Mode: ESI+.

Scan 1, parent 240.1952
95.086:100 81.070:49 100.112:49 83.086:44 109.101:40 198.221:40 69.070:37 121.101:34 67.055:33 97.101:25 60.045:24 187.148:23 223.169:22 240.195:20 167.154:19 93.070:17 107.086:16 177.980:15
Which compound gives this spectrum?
The ion is C14H26NO2+. Eluted at 4.2 min.
Peaks:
  m/z 240.195 precursor
  m/z 223.169 C14H23O2+
  m/z 187.148 C14H19+
  m/z 121.101 C9H13+
  m/z 109.101 C8H13+
  m/z 107.086 C8H11+
  m/z 97.101 C7H13+
  m/z 95.086 C7H11+
  m/z 93.070 C7H9+
  m/z 83.086 C6H11+
  m/z 81.070 C6H9+
  m/z 69.070 C5H9+
  m/z 67.055 C5H7+

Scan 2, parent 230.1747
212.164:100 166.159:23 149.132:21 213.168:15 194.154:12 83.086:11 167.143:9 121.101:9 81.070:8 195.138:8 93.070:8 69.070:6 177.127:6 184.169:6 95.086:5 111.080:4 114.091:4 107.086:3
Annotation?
Likely formula C12H23NO3 ([M+H]+, ion C12H24NO3+). Eluted at 3.5 min.
Peaks:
  m/z 212.164 C12H22NO2+
  m/z 195.138 C12H19O2+
  m/z 194.154 C12H20NO+
  m/z 184.169 C11H22NO+
  m/z 177.127 C12H17O+
  m/z 167.143 C11H19O+
  m/z 166.159 C11H20N+
  m/z 149.132 C11H17+
  m/z 121.101 C9H13+
  m/z 95.086 C7H11+
  m/z 93.070 C7H9+
  m/z 83.086 C6H11+
  m/z 81.070 C6H9+
  m/z 69.070 C5H9+
Chance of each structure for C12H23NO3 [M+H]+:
  0.21 12-amino-12-oxododecanoic acid, NC(=O)CCCCCCCCCCC(=O)O (in silico)
  0.79 other

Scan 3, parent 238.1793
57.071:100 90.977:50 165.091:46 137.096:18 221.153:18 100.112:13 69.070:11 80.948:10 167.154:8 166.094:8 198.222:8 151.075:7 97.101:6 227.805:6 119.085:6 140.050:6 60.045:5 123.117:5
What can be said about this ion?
Likely formula C14H20O2 ([M+NH4]+, ion C14H24NO2+). Eluted at 5.3 min.
Peaks:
  m/z 221.153 C14H21O2+
  m/z 165.091 C10H13O2+
  m/z 151.075 C9H11O2+
  m/z 137.096 C9H13O+
  m/z 123.117 C9H15+
  m/z 119.085 C9H11+
  m/z 97.101 C7H13+
  m/z 69.070 C5H9+
  m/z 57.071 C4H9+
Chance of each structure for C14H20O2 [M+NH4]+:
  0.35 2,2,5,7,8-Pentamethyl-6-chromanol, Cc1c(C)c2c(c(C)c1O)CCC(C)(C)O2
  0.15 2,6-Di-tert-butyl-1,4-benzoquinone, CC(C)(C)C1=CC(=O)C=C(C(C)(C)C)C1=O
  0.09 CC(C)(C)C1=CC(=O)C(C(C)(C)C)=CC1=O
  0.04 3,5-Di-tert-butyl-o-benzoquinone, CC(C)(C)C1=CC(=O)C(=O)C(C(C)(C)C)=C1
  0.37 other

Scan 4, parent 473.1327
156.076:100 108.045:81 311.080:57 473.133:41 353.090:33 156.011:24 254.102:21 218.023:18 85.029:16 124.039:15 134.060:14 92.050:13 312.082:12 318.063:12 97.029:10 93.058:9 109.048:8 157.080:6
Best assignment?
Likely formula C18H24N4O9S ([M+H]+, ion C18H25N4O9S+). Eluted at 2.8 min.
Peaks:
  m/z 473.133 precursor
  m/z 318.063 C12H16NO7S+
  m/z 254.102 C12H16NO5+
  m/z 218.023 C6H8N3O4S+
  m/z 156.076 C6H10N3O2+
  m/z 156.011 C6H6NO2S+
  m/z 134.060 C8H8NO+
  m/z 124.039 C6H6NO2+
  m/z 108.045 C6H6NO+
  m/z 97.029 C5H5O2+
  m/z 92.050 C6H6N+
  m/z 85.029 C4H5O2+
Chance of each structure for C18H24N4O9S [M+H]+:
  0.18 COc1cc(NS(=O)(=O)c2ccc(NC3OC(CO)C(O)C(O)C3O)cc2)nc(OC)n1 (in silico)
  0.82 other

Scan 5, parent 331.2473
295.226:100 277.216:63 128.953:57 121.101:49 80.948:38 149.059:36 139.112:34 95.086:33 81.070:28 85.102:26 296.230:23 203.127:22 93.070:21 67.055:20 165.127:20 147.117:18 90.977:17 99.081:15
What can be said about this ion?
Likely formula C18H34O5 ([M+H]+, ion C18H35O5+). Eluted at 4.1 min.
Peaks:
  m/z 295.226 C18H31O3+
  m/z 277.216 C18H29O2+
  m/z 203.127 C10H19O4+
  m/z 165.127 C11H17O+
  m/z 149.059 C9H9O2+
  m/z 147.117 C11H15+
  m/z 139.112 C9H15O+
  m/z 121.101 C9H13+
  m/z 99.081 C6H11O+
  m/z 95.086 C7H11+
  m/z 93.070 C7H9+
  m/z 85.102 C6H13+
  m/z 81.070 C6H9+
  m/z 67.055 C5H7+

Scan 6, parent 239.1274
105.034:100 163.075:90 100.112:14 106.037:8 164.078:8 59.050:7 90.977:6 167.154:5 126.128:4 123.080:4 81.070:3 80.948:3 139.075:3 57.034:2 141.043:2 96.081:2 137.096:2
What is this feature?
Likely formula C13H18O4 ([M+H]+, ion C13H19O4+). Eluted at 3.8 min.
Peaks:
  m/z 163.075 C10H11O2+
  m/z 105.034 C7H5O+
  m/z 59.050 C3H7O+
Chance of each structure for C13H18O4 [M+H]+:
  0.05 1-(1-hydroxypropan-2-yloxy)propan-2-yl benzoate, CC(CO)OCC(C)OC(=O)c1ccccc1
  0.04 3-(3-hydroxypropoxy)propyl benzoate, O=C(OCCCOCCCO)c1ccccc1
  0.03 1-(2-hydroxypropoxy)propan-2-yl benzoate, CC(O)COCC(C)OC(=O)c1ccccc1
  0.88 other

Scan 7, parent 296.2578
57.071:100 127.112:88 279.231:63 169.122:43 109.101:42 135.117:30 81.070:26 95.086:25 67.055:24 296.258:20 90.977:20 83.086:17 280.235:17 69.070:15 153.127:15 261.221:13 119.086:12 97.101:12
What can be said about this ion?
The ion is C18H34NO2+. Eluted at 5.3 min.
Peaks:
  m/z 296.258 precursor
  m/z 279.231 C18H31O2+
  m/z 261.221 C18H29O+
  m/z 169.122 C10H17O2+
  m/z 153.127 C10H17O+
  m/z 135.117 C10H15+
  m/z 127.112 C8H15O+
  m/z 119.086 C9H11+
  m/z 109.101 C8H13+
  m/z 97.101 C7H13+
  m/z 95.086 C7H11+
  m/z 83.086 C6H11+
  m/z 81.070 C6H9+
  m/z 69.070 C5H9+
  m/z 67.055 C5H7+
  m/z 57.071 C4H9+

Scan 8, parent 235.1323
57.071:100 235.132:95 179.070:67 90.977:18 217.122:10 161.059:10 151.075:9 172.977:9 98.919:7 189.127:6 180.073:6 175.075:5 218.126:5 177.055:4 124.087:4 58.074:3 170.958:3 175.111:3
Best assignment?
Likely formula C14H18O3 ([M+H]+, ion C14H19O3+). Eluted at 4.6 min.
Peaks:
  m/z 235.132 precursor
  m/z 217.122 C14H17O2+
  m/z 189.127 C13H17O+
  m/z 179.070 C10H11O3+
  m/z 177.055 C10H9O3+
  m/z 175.075 C11H11O2+
  m/z 161.059 C10H9O2+
  m/z 151.075 C9H11O2+
  m/z 57.071 C4H9+
Chance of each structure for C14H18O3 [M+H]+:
  0.09 7-tert-butyl-5,8-dihydroxy-3,4-dihydro-2H-naphthalen-1-one, CC(C)(C)c1cc(O)c2c(c1O)C(=O)CCC2
  0.04 1-(3-acetyl-5-tert-butyl-2-hydroxyphenyl)ethanone, CC(=O)c1cc(C(C)(C)C)cc(C(C)=O)c1O
  0.04 CC(C)(C)c1cc(C(=O)O)c(O)c2c1CCC2
  0.83 other

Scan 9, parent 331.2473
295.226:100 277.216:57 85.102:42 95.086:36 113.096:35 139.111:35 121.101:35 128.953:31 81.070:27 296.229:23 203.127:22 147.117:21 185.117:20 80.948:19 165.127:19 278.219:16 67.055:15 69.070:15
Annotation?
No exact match. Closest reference: FA 18:1;O2 ([M+H]+ 315.2530), shifted by +15.9949 (+O). Formula C18H34O5, [M+H]+. The scaffold is a hypothesis. Eluted at 4.4 min.
Peaks:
  m/z 295.226 C18H31O3+
  m/z 277.216 C18H29O2+
  m/z 203.127 C10H19O4+
  m/z 165.127 C11H17O+
  m/z 147.117 C11H15+
  m/z 139.111 C9H15O+
  m/z 121.101 C9H13+
  m/z 113.096 C7H13O+
  m/z 95.086 C7H11+
  m/z 85.102 C6H13+
  m/z 81.070 C6H9+
  m/z 69.070 C5H9+
  m/z 67.055 C5H7+

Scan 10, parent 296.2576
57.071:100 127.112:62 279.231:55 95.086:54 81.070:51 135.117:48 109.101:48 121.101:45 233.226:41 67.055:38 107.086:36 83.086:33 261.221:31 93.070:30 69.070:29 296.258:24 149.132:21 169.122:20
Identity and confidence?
The ion is C18H34NO2+. Eluted at 4.1 min.
Peaks:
  m/z 296.258 precursor
  m/z 261.221 C18H29O+
  m/z 233.226 C17H29+
  m/z 169.122 C10H17O2+
  m/z 149.132 C11H17+
  m/z 135.117 C10H15+
  m/z 127.112 C8H15O+
  m/z 121.101 C9H13+
  m/z 109.101 C8H13+
  m/z 107.086 C8H11+
  m/z 95.086 C7H11+
  m/z 93.070 C7H9+
  m/z 83.086 C6H11+
  m/z 81.070 C6H9+
  m/z 69.070 C5H9+
  m/z 67.055 C5H7+
  m/z 57.071 C4H9+

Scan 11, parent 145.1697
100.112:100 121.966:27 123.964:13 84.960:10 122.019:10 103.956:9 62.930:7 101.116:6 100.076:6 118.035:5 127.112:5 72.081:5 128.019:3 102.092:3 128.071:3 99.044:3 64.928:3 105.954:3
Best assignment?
Likely formula C8H20N2 ([M+H]+, ion C8H21N2+). Eluted at 2.8 min.
Peaks:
  m/z 100.112 C6H14N+
  m/z 72.081 C4H10N+
Chance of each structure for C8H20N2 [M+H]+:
  0.28 N,N'-diethylbutane-1,4-diamine, CCNCCCCNCC
  0.72 other

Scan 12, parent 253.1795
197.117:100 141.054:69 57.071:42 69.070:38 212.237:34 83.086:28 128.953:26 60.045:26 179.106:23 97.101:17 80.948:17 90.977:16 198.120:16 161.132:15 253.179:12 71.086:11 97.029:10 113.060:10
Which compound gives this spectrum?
Likely formula C15H24O3 ([M+H]+, ion C15H25O3+). Eluted at 5.0 min.
Peaks:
  m/z 253.179 precursor
  m/z 197.117 C11H17O3+
  m/z 179.106 C11H15O2+
  m/z 161.132 C12H17+
  m/z 141.054 C7H9O3+
  m/z 113.060 C6H9O2+
  m/z 97.101 C7H13+
  m/z 97.029 C5H5O2+
  m/z 83.086 C6H11+
  m/z 71.086 C5H11+
  m/z 69.070 C5H9+
  m/z 57.071 C4H9+

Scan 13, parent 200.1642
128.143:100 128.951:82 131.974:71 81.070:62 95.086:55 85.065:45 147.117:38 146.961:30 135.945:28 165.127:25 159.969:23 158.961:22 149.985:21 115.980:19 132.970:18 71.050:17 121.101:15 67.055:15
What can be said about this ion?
The ion is C11H22NO2+. Eluted at 3.3 min.
Peaks:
  m/z 165.127 C11H17O+
  m/z 147.117 C11H15+
  m/z 121.101 C9H13+
  m/z 95.086 C7H11+
  m/z 85.065 C5H9O+
  m/z 81.070 C6H9+
  m/z 71.050 C4H7O+
  m/z 67.055 C5H7+

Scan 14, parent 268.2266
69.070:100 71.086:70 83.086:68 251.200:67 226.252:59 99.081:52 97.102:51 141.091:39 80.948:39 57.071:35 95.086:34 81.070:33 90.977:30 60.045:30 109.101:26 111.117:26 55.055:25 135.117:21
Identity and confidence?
The ion is C16H30NO2+. Eluted at 4.7 min.
Peaks:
  m/z 251.200 C16H27O2+
  m/z 141.091 C8H13O2+
  m/z 135.117 C10H15+
  m/z 111.117 C8H15+
  m/z 109.101 C8H13+
  m/z 99.081 C6H11O+
  m/z 97.102 C7H13+
  m/z 95.086 C7H11+
  m/z 83.086 C6H11+
  m/z 81.070 C6H9+
  m/z 71.086 C5H11+
  m/z 69.070 C5H9+
  m/z 60.045 C2H6NO+
  m/z 57.071 C4H9+
  m/z 55.055 C4H7+

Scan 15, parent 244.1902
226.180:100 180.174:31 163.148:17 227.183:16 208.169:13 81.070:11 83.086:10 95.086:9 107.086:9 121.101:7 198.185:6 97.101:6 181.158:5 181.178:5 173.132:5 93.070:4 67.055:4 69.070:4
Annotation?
Likely formula C13H25NO3 ([M+H]+, ion C13H26NO3+). Eluted at 3.8 min.
Peaks:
  m/z 226.180 C13H24NO2+
  m/z 208.169 C13H22NO+
  m/z 198.185 C12H24NO+
  m/z 181.158 C12H21O+
  m/z 180.174 C12H22N+
  m/z 173.132 C13H17+
  m/z 163.148 C12H19+
  m/z 121.101 C9H13+
  m/z 107.086 C8H11+
  m/z 97.101 C7H13+
  m/z 95.086 C7H11+
  m/z 93.070 C7H9+
  m/z 83.086 C6H11+
  m/z 81.070 C6H9+
Chance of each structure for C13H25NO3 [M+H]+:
  0.21 13-amino-13-oxotridecanoic acid, NC(=O)CCCCCCCCCCCC(=O)O (in silico)
  0.79 other

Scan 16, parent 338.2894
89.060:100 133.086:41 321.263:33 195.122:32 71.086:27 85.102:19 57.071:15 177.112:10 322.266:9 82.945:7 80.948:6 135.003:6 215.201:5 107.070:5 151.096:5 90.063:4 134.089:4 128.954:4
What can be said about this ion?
Likely formula C17H36O5 ([M+NH4]+, ion C17H40NO5+). Class: Organooxygen compounds. Eluted at 5.0 min.
Peaks:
  m/z 195.122 C8H19O5+
  m/z 151.096 C6H15O4+
  m/z 107.070 C4H11O3+
  m/z 85.102 C6H13+
  m/z 71.086 C5H11+
  m/z 57.071 C4H9+
Chance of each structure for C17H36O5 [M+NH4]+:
  0.29 2-[2-[2-(2-nonoxyethoxy)ethoxy]ethoxy]ethanol, CCCCCCCCCOCCOCCOCCOCCO
  0.18 2-[2-[2-[2-(7-methyloctoxy)ethoxy]ethoxy]ethoxy]ethanol, CC(C)CCCCCCOCCOCCOCCOCCO
  0.09 2-[2-[2-[2-(6-methyloctoxy)ethoxy]ethoxy]ethoxy]ethanol, CCC(C)CCCCCOCCOCCOCCOCCO
  0.44 other

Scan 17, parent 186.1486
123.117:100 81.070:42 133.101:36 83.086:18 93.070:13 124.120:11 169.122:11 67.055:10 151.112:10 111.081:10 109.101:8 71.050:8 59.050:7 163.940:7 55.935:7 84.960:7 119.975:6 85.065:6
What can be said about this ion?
Likely formula C10H16O2 ([M+NH4]+, ion C10H20NO2+). Eluted at 2.8 min.
Peaks:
  m/z 169.122 C10H17O2+
  m/z 151.112 C10H15O+
  m/z 133.101 C10H13+
  m/z 123.117 C9H15+
  m/z 111.081 C7H11O+
  m/z 109.101 C8H13+
  m/z 93.070 C7H9+
  m/z 85.065 C5H9O+
  m/z 83.086 C6H11+
  m/z 81.070 C6H9+
  m/z 71.050 C4H7O+
  m/z 67.055 C5H7+
  m/z 59.050 C3H7O+
Chance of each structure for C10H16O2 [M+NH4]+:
  0.11 3,6-dimethyl-octahydro-1-benzofuran-2-one, CC1CCC2C(C1)OC(=O)C2C
  0.07 CC1COC(=O)C2C(C)CCC12
  0.06 Iridodial, CC(C=O)C1CCC(C)C1C=O
  0.76 other

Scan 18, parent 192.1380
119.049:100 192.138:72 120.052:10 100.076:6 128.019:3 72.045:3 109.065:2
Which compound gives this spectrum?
The ion is C12H18NO+. Class: Benzene and substituted derivatives. Eluted at 3.9 min.
Peaks:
  m/z 192.138 precursor
  m/z 119.049 C8H7O+
  m/z 100.076 C5H10NO+

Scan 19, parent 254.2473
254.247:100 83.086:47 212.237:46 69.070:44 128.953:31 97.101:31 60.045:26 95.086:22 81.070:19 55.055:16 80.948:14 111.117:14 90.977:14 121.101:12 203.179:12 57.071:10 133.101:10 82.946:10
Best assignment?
The ion is C16H32NO+. Eluted at 4.8 min.
Peaks:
  m/z 254.247 precursor
  m/z 212.237 C14H30N+
  m/z 133.101 C10H13+
  m/z 121.101 C9H13+
  m/z 111.117 C8H15+
  m/z 97.101 C7H13+
  m/z 95.086 C7H11+
  m/z 83.086 C6H11+
  m/z 81.070 C6H9+
  m/z 69.070 C5H9+
  m/z 60.045 C2H6NO+
  m/z 57.071 C4H9+
  m/z 55.055 C4H7+
Chance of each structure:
  0.12 N-[(Z)-tetradec-9-enyl]acetamide, CCCCC=CCCCCCCCCNC(C)=O as [M+H]+
  0.07 N-(3-hydroxytetradecan-2-yl)acetamide, CCCCCCCCCCCC(O)C(C)NC(C)=O as [M+H-H2O]+
  0.81 other

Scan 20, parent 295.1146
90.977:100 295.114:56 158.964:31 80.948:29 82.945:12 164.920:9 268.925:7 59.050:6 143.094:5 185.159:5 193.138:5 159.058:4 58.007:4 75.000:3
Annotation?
Unknown. Eluted at 2.7 min.

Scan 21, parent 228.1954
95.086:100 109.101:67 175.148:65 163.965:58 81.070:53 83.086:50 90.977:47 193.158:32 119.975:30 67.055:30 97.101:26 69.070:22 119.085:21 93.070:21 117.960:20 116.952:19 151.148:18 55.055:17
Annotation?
The ion is C13H26NO2+. Eluted at 5.3 min.
Peaks:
  m/z 193.158 C13H21O+
  m/z 175.148 C13H19+
  m/z 151.148 C11H19+
  m/z 119.085 C9H11+
  m/z 109.101 C8H13+
  m/z 97.101 C7H13+
  m/z 95.086 C7H11+
  m/z 93.070 C7H9+
  m/z 83.086 C6H11+
  m/z 81.070 C6H9+
  m/z 69.070 C5H9+
  m/z 67.055 C5H7+
  m/z 55.055 C4H7+

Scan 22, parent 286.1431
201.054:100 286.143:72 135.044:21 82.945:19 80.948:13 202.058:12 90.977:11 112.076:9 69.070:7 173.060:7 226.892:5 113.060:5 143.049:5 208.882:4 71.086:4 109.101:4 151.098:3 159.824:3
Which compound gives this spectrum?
The ion is C17H20NO3+. Eluted at 4.6 min.
Peaks:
  m/z 286.143 precursor
  m/z 201.054 C12H9O3+
  m/z 173.060 C11H9O2+
  m/z 143.049 C10H7O+
  m/z 135.044 C8H7O2+
  m/z 113.060 C6H9O2+
  m/z 112.076 C6H10NO+
  m/z 109.101 C8H13+
  m/z 71.086 C5H11+
  m/z 69.070 C5H9+

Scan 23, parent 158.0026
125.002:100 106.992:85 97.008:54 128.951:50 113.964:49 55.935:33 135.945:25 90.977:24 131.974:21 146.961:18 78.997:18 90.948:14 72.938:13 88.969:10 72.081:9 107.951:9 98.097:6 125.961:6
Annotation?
Unknown. Eluted at 2.7 min.

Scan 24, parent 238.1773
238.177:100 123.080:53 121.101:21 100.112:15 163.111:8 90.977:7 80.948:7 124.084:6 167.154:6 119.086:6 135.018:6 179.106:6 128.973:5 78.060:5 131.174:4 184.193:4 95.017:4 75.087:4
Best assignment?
The ion is C12H25NNaO2+. Another ion of the same compound would help confirm this. Eluted at 3.6 min.
Peaks:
  m/z 238.177 precursor
  m/z 123.080 C8H11O+
  m/z 121.101 C9H13+
  m/z 119.086 C9H11+
  m/z 100.112 C6H14N+

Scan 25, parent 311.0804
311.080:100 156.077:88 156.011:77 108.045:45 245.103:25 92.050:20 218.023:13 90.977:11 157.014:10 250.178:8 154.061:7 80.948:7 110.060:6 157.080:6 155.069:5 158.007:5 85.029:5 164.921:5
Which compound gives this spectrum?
C12H14N4O4S, [M+H]+: Sulfadimethoxine or an isomer (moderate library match). COc1cc(NS(=O)(=O)c2ccc(N)cc2)nc(OC)n1 Could also be Sulfadoxine (COc1ncnc(NS(=O)(=O)c2ccc(N)cc2)c1OC). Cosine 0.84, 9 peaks. Eluted at 3.3 min.
Peaks:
  m/z 311.080 precursor
  m/z 245.103 C12H13N4O2+
  m/z 218.023 C6H8N3O4S+
  m/z 156.077 C6H10N3O2+
  m/z 156.011 C6H6NO2S+
  m/z 154.061 C6H8N3O2+
  m/z 110.060 C6H8NO+
  m/z 108.045 C6H6NO+
  m/z 92.050 C6H6N+

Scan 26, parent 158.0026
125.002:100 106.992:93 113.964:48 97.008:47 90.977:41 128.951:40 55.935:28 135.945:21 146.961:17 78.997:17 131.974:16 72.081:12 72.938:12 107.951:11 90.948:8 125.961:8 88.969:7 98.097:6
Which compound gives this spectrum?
Not annotated. Eluted at 2.9 min.

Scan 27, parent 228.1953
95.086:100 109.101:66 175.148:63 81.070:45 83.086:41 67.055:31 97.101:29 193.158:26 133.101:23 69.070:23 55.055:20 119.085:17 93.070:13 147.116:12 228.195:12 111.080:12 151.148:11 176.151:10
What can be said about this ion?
The ion is C13H26NO2+. Eluted at 4.1 min.
Peaks:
  m/z 228.195 precursor
  m/z 193.158 C13H21O+
  m/z 175.148 C13H19+
  m/z 151.148 C11H19+
  m/z 147.116 C11H15+
  m/z 133.101 C10H13+
  m/z 119.085 C9H11+
  m/z 111.080 C7H11O+
  m/z 109.101 C8H13+
  m/z 97.101 C7H13+
  m/z 95.086 C7H11+
  m/z 93.070 C7H9+
  m/z 83.086 C6H11+
  m/z 81.070 C6H9+
  m/z 69.070 C5H9+
  m/z 67.055 C5H7+
  m/z 55.055 C4H7+

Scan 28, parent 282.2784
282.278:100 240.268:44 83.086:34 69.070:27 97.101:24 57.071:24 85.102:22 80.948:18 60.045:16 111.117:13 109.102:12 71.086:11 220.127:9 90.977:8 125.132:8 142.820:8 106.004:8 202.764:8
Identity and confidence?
The ion is C18H36NO+. Eluted at 4.8 min.
Peaks:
  m/z 282.278 precursor
  m/z 240.268 C16H34N+
  m/z 125.132 C9H17+
  m/z 111.117 C8H15+
  m/z 109.102 C8H13+
  m/z 97.101 C7H13+
  m/z 85.102 C6H13+
  m/z 83.086 C6H11+
  m/z 71.086 C5H11+
  m/z 69.070 C5H9+
  m/z 60.045 C2H6NO+
  m/z 57.071 C4H9+
Chance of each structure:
  0.44 N-[(E)-hexadec-2-enyl]acetamide, CCCCCCCCCCCCCC=CCNC(C)=O as [M+H]+
  0.08 N-[(2S,3R)-3-hydroxyhexadecan-2-yl]acetamide, CCCCCCCCCCCCCC(O)C(C)NC(C)=O as [M+H-H2O]+
  0.48 other

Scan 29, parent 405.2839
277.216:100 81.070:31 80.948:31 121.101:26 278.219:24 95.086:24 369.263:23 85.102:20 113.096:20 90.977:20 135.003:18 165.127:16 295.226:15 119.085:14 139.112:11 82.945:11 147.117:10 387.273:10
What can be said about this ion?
Likely formula C21H40O7 ([M+H]+, ion C21H41O7+). Eluted at 4.1 min.
Peaks:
  m/z 369.263 C21H37O5+
  m/z 295.226 C18H31O3+
  m/z 277.216 C18H29O2+
  m/z 165.127 C11H17O+
  m/z 147.117 C11H15+
  m/z 139.112 C9H15O+
  m/z 121.101 C9H13+
  m/z 119.085 C9H11+
  m/z 113.096 C7H13O+
  m/z 95.086 C7H11+
  m/z 85.102 C6H13+
  m/z 81.070 C6H9+

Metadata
Organism: Homo sapiens
MS platform: Q Exactive
Material: blood plasma
Data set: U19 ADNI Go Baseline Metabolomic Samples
